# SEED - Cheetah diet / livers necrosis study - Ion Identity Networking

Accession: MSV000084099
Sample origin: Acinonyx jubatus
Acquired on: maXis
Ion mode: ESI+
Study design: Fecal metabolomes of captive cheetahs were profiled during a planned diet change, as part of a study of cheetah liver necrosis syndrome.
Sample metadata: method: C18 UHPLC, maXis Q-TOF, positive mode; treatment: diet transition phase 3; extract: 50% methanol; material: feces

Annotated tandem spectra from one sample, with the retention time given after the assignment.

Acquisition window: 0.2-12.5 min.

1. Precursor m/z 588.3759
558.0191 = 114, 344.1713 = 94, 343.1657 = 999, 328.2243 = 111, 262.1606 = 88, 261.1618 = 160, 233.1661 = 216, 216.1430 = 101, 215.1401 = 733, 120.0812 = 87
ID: Likely formula C31H49N5O6 ([M+H]+, ion C31H50N5O6+). Elutes at 4.19 min.
Chance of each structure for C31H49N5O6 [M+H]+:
  CCC(C)C(NC(=O)C(N)Cc1ccccc1)C(=O)NC(C(=O)N1CCCC1C(=O)NC(C(=O)O)C(C)C)C(C)CC (in silico) 0.07
  CC(C)CC(NC(=O)C(N)Cc1ccccc1)C(=O)NC(CC(C)C)C(=O)N1CCCC1C(=O)NC(C(=O)O)C(C)C (in silico) 0.05
  other 0.88
Peak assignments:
  343.1657 C19H23N2O4+
  328.2243 C16H30N3O4+
  262.1606 C19H20N+
  233.1661 C14H21N2O+
  215.1401 C10H19N2O3+
  120.0812 C8H10N+

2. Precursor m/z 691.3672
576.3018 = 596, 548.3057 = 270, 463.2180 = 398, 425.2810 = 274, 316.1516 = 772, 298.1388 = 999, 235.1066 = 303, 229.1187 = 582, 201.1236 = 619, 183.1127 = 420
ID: Likely formula C33H50N6O10 ([M+H]+, ion C33H51N6O10+). Elutes at 4.05 min.
Chance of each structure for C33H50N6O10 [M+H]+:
  CCC(C)C(NC(=O)C(Cc1ccccc1)NC(=O)C(CO)NC(=O)C(CC(C)C)NC(=O)C(N)CC(=O)O)C(=O)N1CCCC1C(=O)O (in silico) 0.07
  CCC(C)C(NC(=O)C(N)CC(=O)O)C(=O)NC(CO)C(=O)NC(Cc1ccccc1)C(=O)NC(C(=O)N1CCCC1C(=O)O)C(C)CC (in silico) 0.04
  other 0.89
Peak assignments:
  576.3018 C28H42N5O8+
  548.3057 C24H44N4O10+•
  425.2810 C26H37N2O3+
  316.1516 C13H22N3O6+
  229.1187 C10H17N2O4+
  201.1236 C9H17N2O3+
  183.1127 C9H15N2O2+

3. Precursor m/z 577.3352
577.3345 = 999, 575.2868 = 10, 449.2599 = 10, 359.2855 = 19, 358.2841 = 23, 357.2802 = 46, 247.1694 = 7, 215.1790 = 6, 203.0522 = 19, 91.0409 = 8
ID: Likely formula C30H50O9 ([M+Na]+, ion C30H50NaO9+). Another ion of the same compound would help confirm this. Elutes at 5.17 min.
Peak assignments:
  577.3345 C30H50NaO9+ precursor
  357.2802 C24H37O2+
  247.1694 C16H23O2+
  215.1790 C16H23+
  203.0522 C6H12NaO6+

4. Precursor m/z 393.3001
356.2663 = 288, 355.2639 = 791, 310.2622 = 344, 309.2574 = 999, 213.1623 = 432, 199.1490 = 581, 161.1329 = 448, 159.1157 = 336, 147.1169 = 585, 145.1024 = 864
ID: The ion is C24H41O4+. Another ion of the same compound would help confirm this. Elutes at 5.18 min.
Peak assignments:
  309.2574 C23H33+
  199.1490 C15H19+
  161.1329 C12H17+
  147.1169 C11H15+
  145.1024 C11H13+

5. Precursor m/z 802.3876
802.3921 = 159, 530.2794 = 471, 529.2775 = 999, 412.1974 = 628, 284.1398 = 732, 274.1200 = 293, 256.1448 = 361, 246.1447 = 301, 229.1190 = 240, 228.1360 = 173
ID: Likely formula C40H51N9O9 ([M+H]+, ion C40H52N9O9+). Elutes at 4.04 min.
Chance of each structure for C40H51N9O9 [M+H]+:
  CC(C)C(NC(=O)C(CCC(N)=O)NC(=O)C(Cc1c[nH]c2ccccc12)NC(=O)C1CCCN1C(=O)C(Cc1c[nH]c2ccccc12)NC(=O)C(N)CO)C(=O)O (in silico) 0.18
  other 0.82
Peak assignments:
  802.3921 C40H52N9O9+ precursor
  284.1398 C16H18N3O2+
  274.1200 C14H16N3O3+
  256.1448 C15H18N3O+
  246.1447 C10H20N3O4+
  229.1190 C10H17N2O4+

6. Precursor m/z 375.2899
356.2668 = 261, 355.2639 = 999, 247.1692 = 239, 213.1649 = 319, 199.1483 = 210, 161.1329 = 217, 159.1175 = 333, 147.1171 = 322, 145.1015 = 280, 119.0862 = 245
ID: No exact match. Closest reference: a known compound, CC(C=CC(=O)O)C1CCC2C3C(O)CC4CC(O)CCC4(C)C3CCC12C ([M+H-H2O]+ 373.2737), shifted by +2.0157 (+H2). Ion formula C24H39O3+. Reads as two more hydrogens (a reduced form). Treat the relationship as a lead only. Elutes at 5.20 min.
Peak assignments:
  247.1692 C16H23O2+
  213.1649 C16H21+
  199.1483 C15H19+
  161.1329 C12H17+
  159.1175 C12H15+
  147.1171 C11H15+
  145.1015 C11H13+
  119.0862 C9H11+

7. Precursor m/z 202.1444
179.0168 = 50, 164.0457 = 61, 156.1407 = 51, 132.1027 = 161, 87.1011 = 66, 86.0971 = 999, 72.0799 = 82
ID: Likely formula C10H19NO3 ([M+H]+, ion C10H20NO3+). Elutes at 3.71 min.
Peak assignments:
  132.1027 C6H14NO2+
  86.0971 C5H12N+

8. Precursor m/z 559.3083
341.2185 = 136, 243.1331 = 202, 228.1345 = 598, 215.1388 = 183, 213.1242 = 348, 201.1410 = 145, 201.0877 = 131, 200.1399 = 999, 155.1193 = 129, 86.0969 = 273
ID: Likely formula C24H42N6O9 ([M+H]+, ion C24H43N6O9+). Elutes at 3.06 min.
Peak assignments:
  243.1331 C9H17N5O3+•
  228.1345 C10H18N3O3+
  215.1388 C10H19N2O3+
  213.1242 C10H17N2O3+
  201.0877 C8H13N2O4+
  200.1399 C9H18N3O2+
  86.0969 C5H12N+

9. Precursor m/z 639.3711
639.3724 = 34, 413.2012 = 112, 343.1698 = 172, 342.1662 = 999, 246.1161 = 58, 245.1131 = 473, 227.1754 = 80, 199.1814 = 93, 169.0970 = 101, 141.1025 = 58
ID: Likely formula C30H50N6O9 ([M+H]+, ion C30H51N6O9+). Likely class: Polypeptides. Elutes at 2.95 min.
Peak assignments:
  639.3724 C30H51N6O9+ precursor
  413.2012 C13H29N6O9+
  342.1662 C15H24N3O6+
  245.1131 C10H17N2O5+
  227.1754 C12H23N2O2+
  199.1814 C11H23N2O+
  169.0970 C8H13N2O2+
  141.1025 C7H13N2O+
